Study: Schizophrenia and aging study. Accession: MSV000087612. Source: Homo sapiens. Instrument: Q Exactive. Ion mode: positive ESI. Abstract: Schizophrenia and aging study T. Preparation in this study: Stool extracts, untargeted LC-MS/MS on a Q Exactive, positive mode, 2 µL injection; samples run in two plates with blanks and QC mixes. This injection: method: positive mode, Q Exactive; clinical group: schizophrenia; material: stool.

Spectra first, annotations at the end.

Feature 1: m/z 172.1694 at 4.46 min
55.0546  19
57.0703  69 "C4H9+"
69.0701  22
71.0493  20
71.0857  24 "C5H11+"
72.0445  34 "C3H6NO+"
72.0809  27 "C4H10N+"
74.0602  55 "C3H8NO+ loss of C7H14"
83.0856  30 "C6H11+ loss of C4H11NO"
88.0756  226 "C4H10NO+ loss of C6H12"
89.0709  55
95.0854  18
100.1120  594 "C6H14N+ loss of C4H8O"
101.1153  41
102.0913  123 "C5H12NO+ loss of C5H10"
109.1012  42 "C8H13+ loss of C2H9NO"
113.1072  36
116.1070  40 "C6H14NO+ loss of C4H8"
122.0194  75
128.1435  126 "C8H18N+ loss of C2H4O"
130.9666  56
132.0037  34
142.1465  79
143.1498  22
148.9769  65
149.9405  18
150.0141  142
172.1695  1000 "C10H22NO+ (precursor)"
Feature 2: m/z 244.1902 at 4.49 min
55.0546  43 "C4H7+"
62.8902  43
67.0545  53 "C5H7+"
69.0701  89 "C5H9+"
81.0700  105 "C6H9+"
83.0857  152 "C6H11+"
83.9643  47
90.9767  69
95.0855  154 "C7H11+"
97.0650  85 "C6H9O+"
97.1014  54 "C7H13+"
107.0856  66 "C8H11+"
107.9669  164
109.0647  75 "C7H9O+"
111.0806  80 "C7H11O+"
121.1013  121 "C9H13+"
123.0803  52 "C8H11O+"
123.1171  49 "C9H15+"
149.0961  46 "C10H13O+ loss of C3H13NO2"
163.1480  94 "C12H19+ loss of CH7NO3"
169.0862  169
173.1324  80 "C13H17+ loss of H9NO3"
180.1747  318 "C12H22N+ loss of CH2O2 + H2O"
181.1584  87 "C12H21O+ loss of CH5NO2"
198.1861  67 "C12H24NO+ loss of CH2O2"
208.1703  129 "C13H22NO+ loss of 2 H2O"
226.1799  1000 "C13H24NO2+ loss of H2O"
227.1835  88
Feature 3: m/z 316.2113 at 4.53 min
55.0182  21
60.0448  74
67.0545  20
81.0700  34
83.0856  31
90.9764  21
97.1011  23
99.0438  24
107.0855  20
109.1012  24
113.0597  252 "C6H9O2+"
123.1170  23
125.0961  24
153.0910  54 "C9H13O2+"
169.0860  32
195.1382  53 "C12H19O2+"
197.0811  46
197.1176  1000 "C11H17O3+"
198.1208  100
299.1849  339 "C16H27O5+ loss of NH3"
300.1879  82
Feature 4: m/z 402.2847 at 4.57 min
57.0340  47 "C3H5O+"
69.0338  125 "C4H5O+"
85.0285  48 "C4H5O2+"
85.0699  29
86.0602  36
90.9765  39
93.0698  67 "C7H9+"
95.0855  39
105.0699  1000 "C8H9+"
119.0492  341 "C8H7O+"
121.0650  397 "C8H9O+"
129.0549  64 "C6H9O3+"
172.1333  96 "C9H18NO2+"
230.1385  92 "C11H20NO4+"
286.2010  975 "C15H28NO4+"
287.2043  228
311.8875  33
402.2840  259 "C21H40NO6+ (precursor)"
Feature 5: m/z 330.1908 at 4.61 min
55.0547  69 "C4H7+"
56.0499  169 "C3H6N+"
57.0703  39
58.0655  123 "C3H8N+"
67.0545  60 "C5H7+"
69.0702  120 "C5H9+"
70.0654  54 "C4H8N+"
79.0543  31
81.0700  517 "C6H9+"
82.0652  61 "C5H8N+"
82.0733  40
93.0700  20
95.0855  94 "C7H11+"
96.0807  33
98.9841  222
100.0757  36
109.1013  26
115.0391  207 "C5H7O3+"
116.0707  78 "C5H10NO2+"
121.1012  47 "C9H13+"
123.1169  1000 "C9H15+"
124.1203  122
133.0498  51 "C5H9O4+"
138.1280  274 "C9H16N+"
139.1313  27
156.1383  34
176.9893  27
Feature 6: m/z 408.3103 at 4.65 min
81.0699  63 "C6H9+"
95.0854  66 "C7H11+"
107.0855  71 "C8H11+"
109.1011  83 "C8H13+"
119.0856  59 "C9H11+"
121.1012  61 "C9H13+"
145.1012  466 "C11H13+"
147.1168  81 "C11H15+"
149.1325  177 "C11H17+"
159.1167  64 "C12H15+"
161.1324  66 "C12H17+"
199.1483  99 "C15H19+"
201.1640  86 "C15H21+"
213.1638  72 "C16H21+"
215.1792  120 "C16H23+"
227.1792  60
245.1534  67
309.2573  1000 "C23H33+ loss of CH9NO4"
310.2606  293
319.2418  79
337.2521  237 "C24H33O+ loss of H9NO3"
338.2553  62
355.2627  780 "C24H35O2+ loss of 2 H2O + NH3"
356.2661  212
373.2733  818 "C24H37O3+ loss of H2O + NH3"
374.2767  248
391.2838  244 "C24H39O4+ loss of NH3"
392.2873  86
Feature 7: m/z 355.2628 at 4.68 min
81.0700  91 "C6H9+"
95.0855  107 "C7H11+"
105.0699  83 "C8H9+"
107.0855  98 "C8H11+"
109.1012  125 "C8H13+"
119.0492  164 "C8H7O+"
119.0857  72 "C9H11+"
121.1013  85 "C9H13+"
133.1013  66 "C10H13+"
135.1169  105 "C10H15+"
145.1013  620 "C11H13+"
146.1046  66
147.1169  120 "C11H15+"
149.1325  237 "C11H17+"
159.1167  74 "C12H15+"
161.1322  71 "C12H17+"
163.1481  67 "C12H19+"
175.1482  62 "C13H19+"
199.1483  118 "C15H19+"
201.1640  79 "C15H21+"
213.1639  75 "C16H21+"
215.1793  96 "C16H23+"
245.1535  69 "C16H21O2+"
309.2574  1000 "C23H33+ loss of CH2O2"
310.2607  315
319.2418  54 "C24H31+ loss of 2 H2O"
337.2523  133 "C24H33O+ loss of H2O"
355.2628  708 "C24H35O2+ (precursor)"
Feature 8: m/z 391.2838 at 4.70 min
81.0699  75 "C6H9+"
95.0854  87 "C7H11+"
107.0855  90 "C8H11+"
109.1012  88 "C8H13+"
121.1012  71 "C9H13+"
133.1013  70 "C10H13+"
145.1012  578 "C11H13+"
146.1046  74
147.1168  106 "C11H15+"
149.0233  154
149.1325  206 "C11H17+"
159.1167  72 "C12H15+"
161.1323  69 "C12H17+"
199.1483  111 "C15H19+"
201.1639  106 "C15H21+"
213.1638  97 "C16H21+"
215.1792  139 "C16H23+"
227.1792  65 "C17H23+"
245.1533  59 "C16H21O2+"
309.2573  1000 "C23H33+ loss of CH6O4"
310.2607  290
319.2418  95 "C24H31+ loss of H8O4"
337.2522  205 "C24H33O+ loss of 3 H2O"
338.2556  62
355.2628  522 "C24H35O2+ loss of 2 H2O"
356.2661  152
373.2733  223 "C24H37O3+ loss of H2O"
376.2590  547
Feature 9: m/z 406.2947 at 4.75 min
107.0855  37
145.1012  178 "C11H13+"
147.1169  346 "C11H15+"
148.1202  41
149.1324  41 "C11H17+"
159.1165  35
161.1324  46 "C12H17+"
165.1274  40 "C11H17O+"
199.1484  55 "C15H19+"
211.1482  36
213.1637  45 "C16H21+"
229.1588  43 "C16H21O+"
245.1537  41 "C16H21O2+"
307.2414  89 "C23H31+ loss of CH9NO4"
309.2572  195 "C23H33+ loss of CH7NO4"
325.2523  763 "C23H33O+ loss of CH7NO3"
326.2555  214
332.1336  40
335.2363  84 "C24H31O+ loss of H9NO3"
337.2521  57
353.2471  202 "C24H33O2+ loss of 2 H2O + NH3"
354.2502  58
355.2628  185
371.2575  1000 "C24H35O3+ loss of H2O + NH3"
372.2610  275
373.2735  137
389.2681  186 "C24H37O4+ loss of NH3"
390.2719  53
Feature 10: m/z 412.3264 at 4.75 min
57.0703  146 "C4H9+"
71.0857  271 "C5H11+"
73.0649  23
87.0440  24
89.0596  1000 "C4H9O2+"
90.0630  43
133.0860  488 "C6H13O3+"
134.0894  22
177.1120  104 "C8H17O4+"
195.1229  21
239.1487  20
283.1747  191 "C12H27O7+"
284.1785  25
395.2998  77 "C20H43O7+ loss of NH3"
Feature 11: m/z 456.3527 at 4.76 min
57.0703  123 "C4H9+"
71.0857  253 "C5H11+"
73.0650  29
87.0440  37
89.0597  1000 "C4H9O2+"
90.0630  34
113.1325  27
133.0861  587 "C6H13O3+"
134.0894  35
137.0575  26
177.1122  135 "C8H17O4+"
221.1386  24
239.1489  29
245.2112  22
283.1754  29
327.2010  147 "C14H31O8+"
328.2040  21
439.3272  52 "C22H47O8+ loss of NH3"
Feature 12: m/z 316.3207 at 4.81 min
57.0703  80 "C4H9+"
59.9696  9
69.0701  13 "C5H9+"
70.0654  50
71.0858  46 "C5H11+"
81.0698  24 "C6H9+"
83.0856  10
85.1011  38 "C6H13+"
88.0756  165
90.9765  19
91.8879  14
95.0852  18 "C7H11+"
96.0151  10
97.0647  16 "C6H9O+"
99.0439  12
102.0767  10
106.0862  297
107.0896  13
108.8856  8
109.1013  18 "C8H13+"
121.1012  13 "C9H13+"
123.0806  10
151.1484  9
169.0863  11
171.0145  10
178.0788  9
226.1806  10
316.3206  1000 "C19H42NO2+ (precursor)"

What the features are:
1 (172.1694): Likely formula C10H21NO ([M+H]+, ion C10H22NO+).
Structure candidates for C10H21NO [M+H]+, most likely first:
N,N-Dimethyloctanamide, CCCCCCCC(=O)N(C)C: 0.08
N-pentylpentanamide, CCCCCNC(=O)CCCC: 0.05
Decanamide, CCCCCCCCCC(N)=O: 0.05
none of these: 0.82
2 (244.1902): Likely formula C13H25NO3 ([M+H]+, ion C13H26NO3+).
Structure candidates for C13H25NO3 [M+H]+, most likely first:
13-amino-13-oxotridecanoic acid, NC(=O)CCCCCCCCCCCC(=O)O (in silico): 0.21
none of these: 0.79
3 (316.2113): Ion formula C16H30NO5+; adduct and structure open.
4 (402.2847): Tentative composition C21H40NO6+.
5 (330.1908): Likely formula C16H27NO6 ([M+H]+, ion C16H28NO6+). Likely class: Fatty Acyls.
6 (408.3103): Level 3: C24H38O4 | [M+NH4]+ | 12-Ketolithocholic acid or isomer | CC(CCC(=O)O)C1CCC2C3CCC4CC(O)CCC4(C)C3CC(=O)C12C
7 (355.2628): Ion formula C24H35O2+; adduct and structure open. Likely class: Steroids and steroid derivatives. May be an in-source fragment of 6.
8 (391.2838): C24H38O4, seen as [M+H]+. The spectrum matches 12-Ketolithocholic acid, C1C(O)CCC2(C)C1CCC1C2CC(=O)C2(C)C(C(C)CCC(=O)O)CCC12 (MSI level 2). Co-elutes with 6, which gives this ion as a fragment: possibly formed in the source.
9 (406.2947): Ion formula C24H40NO4+; adduct and structure open. Likely class: Steroids and steroid derivatives.
10 (412.3264): Likely formula C20H42O7 ([M+NH4]+, ion C20H46NO7+). Likely class: Organooxygen compounds.
Structure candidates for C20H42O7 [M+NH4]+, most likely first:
CCCCCCCCOCCOCCOCCOCCOCCOCCO: 0.47
CCCCC(CC)COCCOCCOCCOCCOCCOCCO: 0.04
none of these: 0.49
11 (456.3527): Likely formula C22H46O8 ([M+NH4]+, ion C22H50NO8+).
Structure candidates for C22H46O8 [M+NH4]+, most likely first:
CCCCCCCCOCCOCCOCCOCCOCCOCCOCCO: 0.47
CCCCC(CC)COCCOCCOCCOCCOCCOCCOCCO: 0.09
none of these: 0.44
12 (316.3207): Ion formula C19H42NO2+; adduct and structure open.
